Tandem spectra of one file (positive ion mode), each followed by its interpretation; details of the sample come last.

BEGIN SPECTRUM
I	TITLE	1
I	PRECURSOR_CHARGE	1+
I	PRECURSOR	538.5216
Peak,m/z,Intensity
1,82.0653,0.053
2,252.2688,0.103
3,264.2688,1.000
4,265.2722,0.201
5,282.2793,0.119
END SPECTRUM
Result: Peaks explained: 282.2793 C18H36NO+, 264.2688 C18H34N+, 252.2688 C17H34N+, 82.0653 C5H8N+. Fragments are those of a ceramide. Mass fits Cer 18:1;O2/16:0, C34H67NO3, as [M+H]+. tR 7.6 min.

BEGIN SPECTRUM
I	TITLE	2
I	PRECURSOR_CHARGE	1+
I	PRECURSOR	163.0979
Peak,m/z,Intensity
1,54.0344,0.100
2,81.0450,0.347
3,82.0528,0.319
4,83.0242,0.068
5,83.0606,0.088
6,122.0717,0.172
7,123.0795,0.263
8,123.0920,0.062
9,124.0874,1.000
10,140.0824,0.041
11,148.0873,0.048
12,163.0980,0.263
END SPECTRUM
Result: Assigned ions: 124.0874 C6H10N3+, 123.0920 C7H11N2+, 122.0717 C6H8N3+, 83.0606 C4H7N2+, 81.0450 C4H5N2+, 54.0344 C3H4N+. Composition C8H11N4+; not identified further. tR 7.5 min.

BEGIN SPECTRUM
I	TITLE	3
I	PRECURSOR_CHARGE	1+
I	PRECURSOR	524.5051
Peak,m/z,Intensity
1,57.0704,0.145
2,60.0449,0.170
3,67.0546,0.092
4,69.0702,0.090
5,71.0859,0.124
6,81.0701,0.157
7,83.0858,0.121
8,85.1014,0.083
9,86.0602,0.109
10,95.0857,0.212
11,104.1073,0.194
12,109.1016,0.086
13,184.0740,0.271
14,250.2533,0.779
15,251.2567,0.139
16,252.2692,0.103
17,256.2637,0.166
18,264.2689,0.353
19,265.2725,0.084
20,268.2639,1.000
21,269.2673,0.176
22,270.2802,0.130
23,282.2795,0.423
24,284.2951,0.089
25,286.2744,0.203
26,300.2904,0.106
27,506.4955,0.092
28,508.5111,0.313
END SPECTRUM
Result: Fragments: 282.2795 C18H36NO+, 268.2639 C17H34NO+, 250.2533 C17H32N+. Cer 33:1;O2, C33H65NO3, [M+H]+; ceramide by its class-specific fragments. tR 7.4 min.

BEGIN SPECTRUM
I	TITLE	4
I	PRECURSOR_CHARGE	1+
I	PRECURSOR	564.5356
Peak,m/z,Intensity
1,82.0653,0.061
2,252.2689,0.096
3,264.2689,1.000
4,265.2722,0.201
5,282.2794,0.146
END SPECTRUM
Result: Lipid: Cer 18:1;O2/18:1 (C36H69NO3, [M+H]+). tR 7.6 min.

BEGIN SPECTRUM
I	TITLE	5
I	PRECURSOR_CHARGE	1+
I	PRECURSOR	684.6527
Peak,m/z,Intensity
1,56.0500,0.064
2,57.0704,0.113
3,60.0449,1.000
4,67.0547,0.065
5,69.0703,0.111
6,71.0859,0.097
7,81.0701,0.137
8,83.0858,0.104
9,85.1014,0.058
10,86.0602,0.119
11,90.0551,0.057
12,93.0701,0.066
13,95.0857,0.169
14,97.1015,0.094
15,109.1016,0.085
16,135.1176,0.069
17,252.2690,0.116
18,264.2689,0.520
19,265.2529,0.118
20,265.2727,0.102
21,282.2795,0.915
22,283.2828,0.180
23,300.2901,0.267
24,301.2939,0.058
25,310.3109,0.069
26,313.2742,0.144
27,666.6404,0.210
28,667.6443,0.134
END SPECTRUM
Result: Assigned ions: 666.6404 C42H84NO4+, 300.2901 C18H38NO2+, 282.2795 C18H36NO+, 264.2689 C18H34N+, 95.0857 C7H11+, 60.0449 C2H6NO+. Composition C42H86NO5+; not identified further. Likely class: Sphingolipids. tR 7.4 min.

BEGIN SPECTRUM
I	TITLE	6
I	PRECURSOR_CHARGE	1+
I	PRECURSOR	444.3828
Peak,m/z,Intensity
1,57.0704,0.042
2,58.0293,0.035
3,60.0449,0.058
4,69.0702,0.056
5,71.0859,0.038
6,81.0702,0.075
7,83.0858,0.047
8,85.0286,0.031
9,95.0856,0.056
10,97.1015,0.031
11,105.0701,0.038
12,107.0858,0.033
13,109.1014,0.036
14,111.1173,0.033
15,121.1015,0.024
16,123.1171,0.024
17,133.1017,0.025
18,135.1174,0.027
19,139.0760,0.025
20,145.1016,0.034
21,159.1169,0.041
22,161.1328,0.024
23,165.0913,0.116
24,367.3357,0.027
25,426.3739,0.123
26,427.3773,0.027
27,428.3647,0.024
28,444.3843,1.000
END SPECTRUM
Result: Peaks explained: 426.3739 C29H48NO+, 165.0913 C10H13O2+. Likely formula C29H49NO2 ([M+H]+, ion C29H50NO2+). Likely class: Steroids and steroid derivatives. tR 7.5 min.

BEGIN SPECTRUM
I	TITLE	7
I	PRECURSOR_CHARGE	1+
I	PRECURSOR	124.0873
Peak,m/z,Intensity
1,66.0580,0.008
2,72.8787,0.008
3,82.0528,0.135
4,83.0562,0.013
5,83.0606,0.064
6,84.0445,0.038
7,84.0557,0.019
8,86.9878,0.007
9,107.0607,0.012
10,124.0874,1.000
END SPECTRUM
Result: Fragments: 107.0607 C6H7N2+, 84.0557 C3H6N3+, 83.0606 C4H7N2+. Composition C6H10N3+; not identified further. tR 7.6 min.

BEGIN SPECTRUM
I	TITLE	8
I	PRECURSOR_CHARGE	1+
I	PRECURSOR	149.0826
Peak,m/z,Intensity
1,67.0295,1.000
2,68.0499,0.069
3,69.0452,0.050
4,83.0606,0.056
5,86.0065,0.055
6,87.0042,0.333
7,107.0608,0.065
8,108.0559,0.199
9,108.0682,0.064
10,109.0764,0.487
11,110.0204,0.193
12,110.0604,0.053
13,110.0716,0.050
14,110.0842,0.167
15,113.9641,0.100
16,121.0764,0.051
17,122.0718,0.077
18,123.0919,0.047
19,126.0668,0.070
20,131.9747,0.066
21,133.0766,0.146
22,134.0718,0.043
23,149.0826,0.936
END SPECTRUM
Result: Assigned ions: 109.0764 C6H9N2+, 108.0559 C5H6N3+, 67.0295 C3H3N2+. Composition C7H9N4+; not identified further. tR 7.4 min.
Ranked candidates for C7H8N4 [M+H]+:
  (2,6-dimethylpyrimidin-4-yl)cyanamide, Cc1cc(NC#N)nc(C)n1: 7%
  5,7-dimethyl-[1,2,4]triazolo[1,5-a]pyrimidine, Cc1cc(C)n2ncnc2n1: 3%
  other: 90%

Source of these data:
Source: Mus musculus
Mass spectrometer: Q-Exactive
Study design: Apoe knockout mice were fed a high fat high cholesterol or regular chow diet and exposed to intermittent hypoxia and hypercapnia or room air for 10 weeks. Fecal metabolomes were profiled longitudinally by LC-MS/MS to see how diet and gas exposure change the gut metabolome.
Genotype: Apoe knockout
Material: feces
Title: ApoEKO IHC mousegut
